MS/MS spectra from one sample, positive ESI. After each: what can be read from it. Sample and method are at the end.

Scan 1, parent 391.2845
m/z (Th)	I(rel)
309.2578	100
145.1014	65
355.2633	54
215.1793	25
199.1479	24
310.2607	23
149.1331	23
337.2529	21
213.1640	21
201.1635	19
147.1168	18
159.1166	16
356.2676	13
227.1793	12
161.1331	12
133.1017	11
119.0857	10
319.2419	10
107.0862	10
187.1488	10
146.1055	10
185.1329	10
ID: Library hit: 12-Ketolithocholic acid; C24H38O4; [M+H]+; CC(CCC(=O)O)C1CCC2C3CCC4CC(O)CCC4(C)C3CC(=O)C12C. (Steroids and steroid derivatives). Eluted at 6.1 min.
Annotated peaks: 355.2633 C24H35O2+ | 337.2529 C24H33O+ | 319.2419 C24H31+ | 309.2578 C23H33+ | 227.1793 C17H23+ | 215.1793 C16H23+ | 213.1640 C16H21+ | 201.1635 C15H21+ | 199.1479 C15H19+ | 187.1488 C14H19+ | 185.1329 C14H17+ | 161.1331 C12H17+ | 159.1166 C12H15+ | 149.1331 C11H17+ | 147.1168 C11H15+ | 145.1014 C11H13+ | 133.1017 C10H13+ | 119.0857 C9H11+ | 107.0862 C8H11+

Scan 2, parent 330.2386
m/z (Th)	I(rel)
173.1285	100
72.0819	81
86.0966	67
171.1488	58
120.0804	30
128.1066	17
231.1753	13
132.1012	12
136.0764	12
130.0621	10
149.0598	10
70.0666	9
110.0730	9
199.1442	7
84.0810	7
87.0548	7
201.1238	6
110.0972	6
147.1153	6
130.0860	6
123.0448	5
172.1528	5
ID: Likely formula C16H31N3O4 ([M+H]+, ion C16H32N3O4+). Estimated probability 0.98. Eluted at 3.7 min.
Ranked candidates for C16H31N3O4 [M+H]+: Val-Val-Ile, CCC(C)C(NC(=O)C(NC(=O)C(N)C(C)C)C(C)C)C(=O)O 30% | Val-Val-Leu, CC(C)CC(NC(=O)C(NC(=O)C(N)C(C)C)C(C)C)C(=O)O 9% | not listed 61%
Annotated peaks: 201.1238 C9H17N2O3+ | 199.1442 C10H19N2O2+ | 173.1285 C8H17N2O2+ | 171.1488 C9H19N2O+ | 149.0598 C9H9O2+ | 136.0764 C8H10NO+ | 132.1012 C6H14NO2+ | 130.0860 C6H12NO2+ | 128.1066 C7H14NO+ | 123.0448 C7H7O2+ | 110.0972 C7H12N+ | 87.0548 C3H7N2O+ | 86.0966 C5H12N+ | 84.0810 C5H10N+

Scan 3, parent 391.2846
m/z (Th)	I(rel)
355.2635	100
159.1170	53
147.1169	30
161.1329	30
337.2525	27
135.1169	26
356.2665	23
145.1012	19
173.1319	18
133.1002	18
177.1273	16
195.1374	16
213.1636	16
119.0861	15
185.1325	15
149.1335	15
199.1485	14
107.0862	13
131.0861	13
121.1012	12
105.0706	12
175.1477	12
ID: Likely formula C24H38O4 ([M+H]+, ion C24H39O4+). Likely class: Steroids and steroid derivatives. Estimated probability 0.81. Eluted at 5.3 min.
Ranked candidates: CC(CCC(=O)O)C1CCC2C3CC(=O)C4CC(O)CCC4(C)C3CCC12C as [M+H]+ 16% | 3beta,7beta-Dihydroxychol-5-en-24-oic Acid, CC(CCC(=O)O)C1CCC2C3C(O)C=C4CC(O)CCC4(C)C3CCC12C as [M+H]+ 6% | Muricholic acid, CC(CCC(=O)O)C1CCC2C3C(O)C(O)C4CC(O)CCC4(C)C3CCC12C as [M+H-H2O]+ 4% | 12alpha-hydroxy-3-oxo-5beta-cholan-24-oate, CC(CCC(=O)O)C1CCC2C3CCC4CC(=O)CCC4(C)C3CC(O)C12C as [M+H]+ 4% | not listed 70%
Annotated peaks: 355.2635 C24H35O2+ | 337.2525 C24H33O+ | 213.1636 C16H21+ | 199.1485 C15H19+ | 195.1374 C12H19O2+ | 185.1325 C14H17+ | 177.1273 C12H17O+ | 175.1477 C13H19+ | 173.1319 C13H17+ | 161.1329 C12H17+ | 159.1170 C12H15+ | 149.1335 C11H17+ | 147.1169 C11H15+ | 145.1012 C11H13+ | 135.1169 C10H15+ | 133.1002 C10H13+ | 131.0861 C10H11+ | 121.1012 C9H13+ | 119.0861 C9H11+ | 107.0862 C8H11+ | 105.0706 C8H9+

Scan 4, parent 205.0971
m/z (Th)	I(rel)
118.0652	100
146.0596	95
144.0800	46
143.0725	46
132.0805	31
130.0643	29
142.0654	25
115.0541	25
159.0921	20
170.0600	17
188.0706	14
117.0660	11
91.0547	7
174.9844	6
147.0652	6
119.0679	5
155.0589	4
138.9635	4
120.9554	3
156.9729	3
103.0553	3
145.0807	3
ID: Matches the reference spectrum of Tryptophan. Formula C11H12N2O2, ion [M+H]+, structure c12ccccc1c(CC(N)C(=O)O)c[nH]2. Isomers are not excluded. Belongs to Organoheterocyclic compounds / Indoles and derivatives. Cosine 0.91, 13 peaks. Eluted at 2.9 min.
Annotated peaks: 188.0706 C11H10NO2+ | 170.0600 C11H8NO+ | 159.0921 C10H11N2+ tryptophan immonium | 146.0596 C9H8NO+ | 144.0800 C10H10N+ | 143.0725 C10H9N+• | 142.0654 C10H8N+ | 132.0805 C9H10N+ | 130.0643 C9H8N+ indolylmethyl (quinolinium) | 118.0652 C8H8N+ | 117.0660 C4H9N2O2+ | 115.0541 C9H7+ | 91.0547 C7H7+

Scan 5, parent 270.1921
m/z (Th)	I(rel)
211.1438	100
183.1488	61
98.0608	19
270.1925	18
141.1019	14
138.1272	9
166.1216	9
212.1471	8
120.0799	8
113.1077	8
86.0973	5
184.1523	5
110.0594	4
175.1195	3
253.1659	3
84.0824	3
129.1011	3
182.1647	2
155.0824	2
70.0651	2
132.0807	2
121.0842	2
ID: Likely formula C12H23N5O2 ([M+H]+, ion C12H24N5O2+). Likely class: Carboxylic acids and derivatives. Estimated probability 0.97. Eluted at 3.1 min.
Ranked candidates for C12H23N5O2 [M+H]+: cyclo(L-Leu-Arg), CC(C)CC1NC(=O)C(CCCNC(=N)N)NC1=O 44% | CCC(C)C1NC(=O)C(CCCNC(=N)N)NC1=O (in silico) 7% | not listed 49%
Annotated peaks: 270.1925 C12H24N5O2+ (precursor) | 211.1438 C11H19N2O2+ | 183.1488 C10H19N2O+ | 141.1019 C7H13N2O+ | 138.1272 C9H16N+ | 113.1077 C6H13N2+ | 110.0594 C6H8NO+ | 98.0608 C5H8NO+ | 86.0973 C5H12N+

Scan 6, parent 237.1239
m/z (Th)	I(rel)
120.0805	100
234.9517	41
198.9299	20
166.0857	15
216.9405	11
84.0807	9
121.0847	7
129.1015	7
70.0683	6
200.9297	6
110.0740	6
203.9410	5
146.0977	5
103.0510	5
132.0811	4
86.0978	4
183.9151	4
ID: Likely formula C12H16N2O3 ([M+H]+, ion C12H17N2O3+). Likely class: Carboxylic acids and derivatives. Estimated probability 0.96. Eluted at 2.9 min.
Annotated peaks: 166.0857 C9H12NO2+ | 132.0811 C9H10N+ | 129.1015 C6H13N2O+ | 103.0510 C3H7N2O2+ | 84.0807 C5H10N+

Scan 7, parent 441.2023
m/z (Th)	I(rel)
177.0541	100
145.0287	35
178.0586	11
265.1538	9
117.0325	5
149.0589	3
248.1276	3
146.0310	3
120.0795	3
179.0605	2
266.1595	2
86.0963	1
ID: Level 2: Diferuloyl putrescine | C24H28N2O6 | [M+H]+ | COc1cc(C=CC(=O)NCCCCNC(=O)C=Cc2ccc(O)c(OC)c2)ccc1O. Compound class: Benzenoids > Phenols. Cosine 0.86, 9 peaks. Eluted at 4.6 min.
Annotated peaks: 265.1538 C14H21N2O3+ | 248.1276 C14H18NO3+ | 177.0541 C10H9O3+ feruloyl acylium | 149.0589 C9H9O2+ | 145.0287 C9H5O2+

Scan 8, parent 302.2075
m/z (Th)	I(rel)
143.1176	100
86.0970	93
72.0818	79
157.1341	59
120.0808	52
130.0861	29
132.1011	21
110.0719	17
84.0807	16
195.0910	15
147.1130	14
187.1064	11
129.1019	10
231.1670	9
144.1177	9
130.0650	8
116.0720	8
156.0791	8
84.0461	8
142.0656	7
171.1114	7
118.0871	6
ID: Likely formula C14H27N3O4 ([M+H]+, ion C14H28N3O4+). Estimated probability 0.92. Eluted at 3.5 min.
Ranked candidates for C14H27N3O4 [M+H]+: Ala-Val-Ile, CCC(C)C(NC(=O)C(NC(=O)C(C)N)C(C)C)C(=O)O 16% | Ala-Val-Leu, CC(C)CC(NC(=O)C(NC(=O)C(C)N)C(C)C)C(=O)O 12% | not listed 72%
Annotated peaks: 157.1341 C8H17N2O+ | 147.1130 C6H15N2O2+ | 143.1176 C7H15N2O+ | 142.0656 C10H8N+ | 132.1011 C6H14NO2+ | 130.0861 C6H12NO2+ | 130.0650 C9H8N+ | 129.1019 C6H13N2O+ | 118.0871 C5H12NO2+ | 110.0719 C5H8N3+ | 86.0970 C5H12N+ | 84.0807 C5H10N+ | 72.0818 C4H10N+

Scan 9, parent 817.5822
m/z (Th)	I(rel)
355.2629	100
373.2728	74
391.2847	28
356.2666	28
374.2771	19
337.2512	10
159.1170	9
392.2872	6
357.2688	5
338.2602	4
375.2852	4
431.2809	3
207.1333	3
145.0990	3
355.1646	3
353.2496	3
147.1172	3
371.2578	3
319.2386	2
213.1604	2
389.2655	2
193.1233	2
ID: Composition C48H81O10+; not identified further. Likely class: Steroids and steroid derivatives. Estimated probability 1.00. Eluted at 5.5 min.
Ranked candidates for C24H40O5 [2M+H]+: cholic acid, CC(CCC(=O)O)C1CCC2C3C(O)CC4CC(O)CCC4(C)C3CC(O)C12C 30% | not listed 70%
Annotated peaks: 391.2847 C24H39O4+ | 373.2728 C24H37O3+ | 355.2629 C24H35O2+ | 159.1170 C12H15+

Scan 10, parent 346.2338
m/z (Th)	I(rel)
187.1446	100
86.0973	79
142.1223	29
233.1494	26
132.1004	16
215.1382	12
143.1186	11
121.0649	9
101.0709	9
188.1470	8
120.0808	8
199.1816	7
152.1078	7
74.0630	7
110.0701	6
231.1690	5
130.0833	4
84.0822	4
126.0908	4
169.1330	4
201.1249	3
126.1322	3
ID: Likely formula C16H31N3O5 ([M+H]+, ion C16H32N3O5+). Estimated probability 0.92. Eluted at 3.8 min.
Annotated peaks: 233.1494 C10H21N2O4+ | 215.1382 C10H19N2O3+ | 187.1446 C9H19N2O2+ | 152.1078 C9H14NO+ | 143.1186 C7H15N2O+ | 142.1223 C8H16NO+ | 126.0908 C7H12NO+ | 121.0649 C8H9O+ | 101.0709 C4H9N2O+ | 86.0973 C5H12N+

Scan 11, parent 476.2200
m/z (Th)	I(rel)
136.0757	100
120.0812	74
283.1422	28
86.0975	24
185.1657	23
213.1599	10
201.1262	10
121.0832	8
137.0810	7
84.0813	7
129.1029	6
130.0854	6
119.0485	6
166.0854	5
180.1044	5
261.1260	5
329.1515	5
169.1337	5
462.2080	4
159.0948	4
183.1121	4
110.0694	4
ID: Likely formula C27H29N3O5 ([M+H]+, ion C27H30N3O5+). Estimated probability 0.95. Eluted at 4.3 min.
Ranked candidates for C27H29N3O5 [M+H]+: Phe-Tyr-Phe, NC(Cc1ccccc1)C(=O)NC(Cc1ccc(O)cc1)C(=O)NC(Cc1ccccc1)C(=O)O 47% | Phe-Phe-Tyr, NC(Cc1ccccc1)C(=O)NC(Cc1ccccc1)C(=O)NC(Cc1ccc(O)cc1)C(=O)O 10% | Tyr-Phe-Phe, NC(Cc1ccc(O)cc1)C(=O)NC(Cc1ccccc1)C(=O)NC(Cc1ccccc1)C(=O)O 9% | not listed 34%
Annotated peaks: 283.1422 C14H21NO5+• | 213.1599 C11H21N2O2+ | 185.1657 C10H21N2O+ | 183.1121 C9H15N2O2+ | 169.1337 C9H17N2O+ | 166.0854 C9H12NO2+ | 136.0757 C8H10NO+ | 130.0854 C6H12NO2+ | 129.1029 C6H13N2O+ | 119.0485 C8H7O+ | 84.0813 C5H10N+

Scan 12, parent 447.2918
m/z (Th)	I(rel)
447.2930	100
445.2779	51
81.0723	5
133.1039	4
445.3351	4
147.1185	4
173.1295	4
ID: Unassigned. Eluted at 5.2 min.

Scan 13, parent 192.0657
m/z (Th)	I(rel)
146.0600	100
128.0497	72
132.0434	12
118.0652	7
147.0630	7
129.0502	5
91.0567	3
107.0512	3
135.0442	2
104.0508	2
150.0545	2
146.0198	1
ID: (2-oxo-2,3-dihydro-1H-indol-3-yl)acetic acid, C10H9NO3, [M+H]+, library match (level 2). SMILES O=C(O)CC1C(O)=Nc2ccccc21 The isomer 2-oxo-1,2,3,4-tetrahydroquinoline-4-carboxylic acid (O=C1CC(C(=O)O)c2ccccc2N1) fits about as well. Belongs to Organoheterocyclic compounds > Indoles and derivatives. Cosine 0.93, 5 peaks. Eluted at 3.6 min.
Annotated peaks: 146.0600 C9H8NO+ | 132.0434 C8H6NO+ | 128.0497 C9H6N+ | 118.0652 C8H8N+

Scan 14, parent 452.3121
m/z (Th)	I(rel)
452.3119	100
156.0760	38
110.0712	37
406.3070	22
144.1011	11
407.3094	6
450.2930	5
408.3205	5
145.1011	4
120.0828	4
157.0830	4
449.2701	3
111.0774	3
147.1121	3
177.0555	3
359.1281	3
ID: Likely formula C24H41N3O5 ([M+H]+, ion C24H42N3O5+). Likely class: Carboxylic acids and derivatives. Estimated probability 0.92. Eluted at 4.8 min.
Ranked candidates for C24H41N3O5 [M+H]+: O=C(O)CCCCCCCCCCCCCCCCC(=O)NC(Cc1cnc[nH]1)C(=O)O (in silico) 12% | O=C(CCCCCCCC1OC1CCCCCCCCO)NC(Cc1cnc[nH]1)C(=O)O (in silico) 4% | not listed 84%
Annotated peaks: 452.3119 C24H42N3O5+ (precursor) | 406.3070 C23H40N3O3+ | 177.0555 C10H9O3+ | 156.0760 C6H10N3O2+ | 147.1121 C6H15N2O2+ | 145.1011 C11H13+ | 144.1011 C7H14NO2+ | 110.0712 C5H8N3+

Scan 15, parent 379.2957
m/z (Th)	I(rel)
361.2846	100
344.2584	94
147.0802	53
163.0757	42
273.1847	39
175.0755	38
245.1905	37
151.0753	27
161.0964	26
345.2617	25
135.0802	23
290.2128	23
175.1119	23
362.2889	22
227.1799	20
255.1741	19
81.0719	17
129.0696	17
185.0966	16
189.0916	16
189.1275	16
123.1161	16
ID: Tentative composition C22H39N2O3+. Estimated probability 0.54. Eluted at 5.3 min.
Annotated peaks: 361.2846 C22H37N2O2+ | 344.2584 C22H34NO2+ | 245.1905 C17H25O+ | 189.1275 C13H17O+ | 189.0916 C12H13O2+ | 185.0966 C13H13O+ | 175.1119 C12H15O+ | 175.0755 C11H11O2+ | 163.0757 C10H11O2+ | 161.0964 C11H13O+ | 151.0753 C9H11O2+ | 147.0802 C10H11O+ | 135.0802 C9H11O+ | 129.0696 C10H9+ | 123.1161 C9H15+

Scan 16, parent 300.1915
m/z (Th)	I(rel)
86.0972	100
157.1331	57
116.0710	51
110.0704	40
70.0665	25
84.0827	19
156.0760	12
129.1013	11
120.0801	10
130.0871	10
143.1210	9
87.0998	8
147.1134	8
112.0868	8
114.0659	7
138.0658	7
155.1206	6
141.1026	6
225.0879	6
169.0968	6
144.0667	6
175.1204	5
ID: Likely formula C14H25N3O4 ([M+H]+, ion C14H26N3O4+). Estimated probability 0.96. Eluted at 3.4 min.
Ranked candidates for C14H25N3O4 [M+H]+: Leu-Ala-Pro, CC(C)CC(N)C(=O)NC(C)C(=O)N1CCCC1C(=O)O 8% | Ala-Ile-Pro, CCC(C)C(NC(=O)C(C)N)C(=O)N1CCCC1C(=O)O 3% | not listed 89%
Annotated peaks: 169.0968 C8H13N2O2+ | 157.1331 C8H17N2O+ | 156.0760 C6H10N3O2+ | 147.1134 C6H15N2O2+ | 141.1026 C7H13N2O+ | 138.0658 C6H8N3O+ | 130.0871 C6H12NO2+ | 129.1013 C6H13N2O+ | 116.0710 C5H10NO2+ | 114.0659 C4H8N3O+ | 112.0868 C5H10N3+ | 110.0704 C5H8N3+ | 86.0972 C5H12N+

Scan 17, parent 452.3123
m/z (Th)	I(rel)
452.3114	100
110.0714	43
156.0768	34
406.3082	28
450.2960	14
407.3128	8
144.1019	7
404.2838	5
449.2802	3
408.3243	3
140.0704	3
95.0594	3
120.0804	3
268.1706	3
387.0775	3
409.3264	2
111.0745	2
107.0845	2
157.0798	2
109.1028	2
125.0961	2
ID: Likely formula C24H41N3O5 ([M+H]+, ion C24H42N3O5+). Likely class: Carboxylic acids and derivatives. Estimated probability 0.92. Eluted at 4.8 min.
Ranked candidates for C24H41N3O5 [M+H]+: O=C(O)CCCCCCCCCCCCCCCCC(=O)NC(Cc1cnc[nH]1)C(=O)O (in silico) 12% | O=C(CCCCCCCC1OC1CCCCCCCCO)NC(Cc1cnc[nH]1)C(=O)O (in silico) 4% | not listed 84%
Annotated peaks: 452.3114 C24H42N3O5+ (precursor) | 156.0768 C6H10N3O2+ | 144.1019 C7H14NO2+ | 140.0704 C7H10NO2+ | 125.0961 C8H13O+ | 110.0714 C5H8N3+

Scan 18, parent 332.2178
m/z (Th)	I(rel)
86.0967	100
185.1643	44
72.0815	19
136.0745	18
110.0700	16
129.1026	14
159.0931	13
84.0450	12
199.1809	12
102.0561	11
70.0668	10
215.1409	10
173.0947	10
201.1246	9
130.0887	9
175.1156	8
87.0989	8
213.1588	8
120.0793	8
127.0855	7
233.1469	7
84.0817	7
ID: Likely formula C15H29N3O5 ([M+H]+, ion C15H30N3O5+). Estimated probability 0.95. Eluted at 3.1 min.
Annotated peaks: 199.1809 C11H23N2O+ | 185.1643 C10H21N2O+ | 129.1026 C6H13N2O+ | 86.0967 C5H12N+ | 84.0817 C5H10N+ | 84.0450 C4H6NO+ | 72.0815 C4H10N+

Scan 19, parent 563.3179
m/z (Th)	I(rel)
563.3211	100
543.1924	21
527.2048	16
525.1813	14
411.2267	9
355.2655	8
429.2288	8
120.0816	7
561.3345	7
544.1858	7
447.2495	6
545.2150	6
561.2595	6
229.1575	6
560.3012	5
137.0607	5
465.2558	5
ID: No confident match or formula. Eluted at 5.1 min.

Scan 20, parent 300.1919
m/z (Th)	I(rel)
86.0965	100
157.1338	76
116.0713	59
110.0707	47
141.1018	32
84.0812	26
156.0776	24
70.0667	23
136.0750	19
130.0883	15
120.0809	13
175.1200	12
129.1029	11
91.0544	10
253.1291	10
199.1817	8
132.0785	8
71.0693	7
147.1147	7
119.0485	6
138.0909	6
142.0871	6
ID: Likely formula C14H25N3O4 ([M+H]+, ion C14H26N3O4+). Estimated probability 0.97. Eluted at 3.4 min.
Annotated peaks: 157.1338 C8H17N2O+ | 156.0776 C6H10N3O2+ | 142.0871 C7H12NO2+ | 141.1018 C7H13N2O+ | 138.0909 C8H12NO+ | 136.0750 C8H10NO+ | 129.1029 C6H13N2O+ | 119.0485 C8H7O+ | 116.0713 C5H10NO2+ | 110.0707 C5H8N3+ | 91.0544 C7H7+ | 86.0965 C5H12N+ | 84.0812 C5H10N+

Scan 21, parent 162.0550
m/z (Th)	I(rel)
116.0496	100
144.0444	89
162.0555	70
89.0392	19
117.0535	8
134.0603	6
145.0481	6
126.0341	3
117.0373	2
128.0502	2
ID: Likely formula C9H7NO2 ([M+H]+, ion C9H8NO2+). Estimated probability 0.98. Eluted at 3.6 min.
Ranked candidates for C9H7NO2 [M+H]+: 2,4-Quinolinediol, Oc1cc(O)c2ccccc2n1 21% | 2,8-Quinolinediol, O=c1ccc2cccc(O)c2[nH]1 6% | quinoline-2,6-diol, Oc1ccc2nc(O)ccc2c1 4% | 7-hydroxy-1H-quinolin-2-one, O=c1ccc2ccc(O)cc2[nH]1 4% | not listed 65%
Annotated peaks: 162.0555 C9H8NO2+ (precursor) | 144.0444 C9H6NO+ | 134.0603 C8H8NO+ | 116.0496 C8H6N+ | 89.0392 C7H5+

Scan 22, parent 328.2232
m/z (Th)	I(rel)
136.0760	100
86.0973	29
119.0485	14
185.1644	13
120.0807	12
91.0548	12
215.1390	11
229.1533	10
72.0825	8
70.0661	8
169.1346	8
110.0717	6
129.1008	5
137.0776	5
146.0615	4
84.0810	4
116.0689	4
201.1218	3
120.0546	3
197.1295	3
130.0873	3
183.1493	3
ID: Likely formula C16H29N3O4 ([M+H]+, ion C16H30N3O4+). Estimated probability 0.91. Eluted at 3.5 min.
Annotated peaks: 215.1390 C10H19N2O3+ | 185.1644 C10H21N2O+ | 136.0760 C8H10NO+ | 119.0485 C8H7O+ | 110.0717 C5H8N3+ | 91.0548 C7H7+ | 86.0973 C5H12N+

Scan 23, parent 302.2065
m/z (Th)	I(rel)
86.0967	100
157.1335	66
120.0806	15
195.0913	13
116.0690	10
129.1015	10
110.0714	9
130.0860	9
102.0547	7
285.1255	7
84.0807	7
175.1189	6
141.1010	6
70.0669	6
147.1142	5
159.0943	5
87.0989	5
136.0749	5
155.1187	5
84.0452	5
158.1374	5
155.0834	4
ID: Likely formula C14H27N3O4 ([M+H]+, ion C14H28N3O4+). Estimated probability 0.96. Eluted at 3.4 min.
Ranked candidates for C14H27N3O4 [M+H]+: Ala-Leu-Val, CC(C)CC(NC(=O)C(C)N)C(=O)NC(C(=O)O)C(C)C 12% | Ala-Ile-Val, CCC(C)C(NC(=O)C(C)N)C(=O)NC(C(=O)O)C(C)C 11% | Leu-Ala-Val, CC(C)CC(N)C(=O)NC(C)C(=O)NC(C(=O)O)C(C)C 3% | not listed 74%
Annotated peaks: 157.1335 C8H17N2O+ | 155.1187 C8H15N2O+ | 136.0749 C8H10NO+ | 130.0860 C6H12NO2+ | 129.1015 C6H13N2O+ | 110.0714 C5H8N3+ | 102.0547 C4H8NO2+ | 86.0967 C5H12N+ | 84.0807 C5H10N+ | 84.0452 C4H6NO+

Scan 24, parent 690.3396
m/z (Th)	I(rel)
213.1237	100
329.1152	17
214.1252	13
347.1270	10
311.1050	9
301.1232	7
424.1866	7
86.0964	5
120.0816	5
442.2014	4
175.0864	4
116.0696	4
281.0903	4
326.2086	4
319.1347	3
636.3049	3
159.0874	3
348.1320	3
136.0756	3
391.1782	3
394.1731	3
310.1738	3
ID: Unknown. Eluted at 4.1 min.

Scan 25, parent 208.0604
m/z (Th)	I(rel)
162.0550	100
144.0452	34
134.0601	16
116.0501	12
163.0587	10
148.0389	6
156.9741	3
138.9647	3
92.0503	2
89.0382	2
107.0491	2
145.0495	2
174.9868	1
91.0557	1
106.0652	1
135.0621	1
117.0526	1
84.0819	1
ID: Likely formula C10H9NO4 ([M+H]+, ion C10H10NO4+). Likely class: Indoles and derivatives. Estimated probability 1.00. Eluted at 3.3 min.
Ranked candidates for C10H9NO4 [M+H]+: 2-(7-hydroxy-2-oxo-1,3-dihydroindol-3-yl)acetic acid, O=C(O)CC1C(=O)Nc2c(O)cccc21 14% | 2-(6-hydroxy-2-oxo-1,3-dihydroindol-3-yl)acetic acid, O=C(O)CC1C(=O)Nc2cc(O)ccc21 5% | 2-(5-hydroxy-2-oxo-1,3-dihydroindol-3-yl)acetic acid, O=C(O)CC1C(=O)Nc2ccc(O)cc21 (in silico) 3% | not listed 78%
Annotated peaks: 162.0550 C9H8NO2+ | 148.0389 C8H6NO2+ | 144.0452 C9H6NO+ | 134.0601 C8H8NO+ | 116.0501 C8H6N+

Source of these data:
Sample origin: Mus musculus
Instrument: maXis
Preparation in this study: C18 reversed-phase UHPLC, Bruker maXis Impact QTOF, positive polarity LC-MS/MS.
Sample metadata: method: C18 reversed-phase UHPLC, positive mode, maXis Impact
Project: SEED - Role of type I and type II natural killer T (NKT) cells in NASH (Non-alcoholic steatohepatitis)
